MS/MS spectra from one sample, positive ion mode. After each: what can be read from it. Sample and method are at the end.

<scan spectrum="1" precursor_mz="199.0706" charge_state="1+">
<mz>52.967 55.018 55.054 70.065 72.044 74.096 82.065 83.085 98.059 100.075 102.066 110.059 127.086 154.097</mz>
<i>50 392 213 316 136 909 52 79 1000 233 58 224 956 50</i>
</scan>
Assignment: Composition C8H11N2O4+; not identified further. Another ion of the same compound would help confirm this. Estimated probability 0.97. RT 4.7 min. Energy setting: 35.
Assigned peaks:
  127.086 C6H11N2O+ (loss of C2O3)
  110.059 C6H8NO+ (loss of C2H3NO3)
  100.075 C5H10NO+ (loss of C3HNO3)
  98.059 C5H8NO+
  83.085 C6H11+
  82.065 C5H8N+
  72.044 C3H6NO+
  70.065 C4H8N+
  55.054 C4H7+
  55.018 C3H3O+

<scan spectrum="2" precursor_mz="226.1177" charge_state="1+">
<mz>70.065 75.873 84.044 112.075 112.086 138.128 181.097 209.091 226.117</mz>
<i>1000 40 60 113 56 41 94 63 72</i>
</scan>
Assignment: Ion formula probably C10H16N3O3+. Estimated probability 0.82. RT 4.7 min. Energy setting: 35.
Assigned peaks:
  226.117 C10H16N3O3+ precursor
  209.091 C10H13N2O3+ (loss of NH3)
  181.097 C9H13N2O2+ (loss of CH3NO)
  138.128 C9H16N+ (loss of CN2O3)
  112.086 C5H10N3+
  112.075 C6H10NO+
  84.044 C4H6NO+
  70.065 C4H8N+

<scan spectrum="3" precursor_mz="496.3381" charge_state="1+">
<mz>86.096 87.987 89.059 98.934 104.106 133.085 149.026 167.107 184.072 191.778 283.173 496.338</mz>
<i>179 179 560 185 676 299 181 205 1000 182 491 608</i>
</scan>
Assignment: Composition C24H51NO7P+; not identified further. Class: Glycerophospholipids. Estimated probability 0.99. RT 4.7 min. Energy setting: 35.
Assigned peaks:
  496.338 C24H51NO7P+ precursor
  184.072 C5H15NO4P+
  104.106 C5H14NO+
  86.096 C5H12N+

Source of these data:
Sample origin: Homo sapiens
MS platform: Obitrap ID-X Tribrid
Time: 2-10 days (fresh, pre-placement)
Material: tibial bone
Decomposition stage: Fresh
Method: HILIC, positive ESI, metabolomics
Clinical group: deceased body donor
Title: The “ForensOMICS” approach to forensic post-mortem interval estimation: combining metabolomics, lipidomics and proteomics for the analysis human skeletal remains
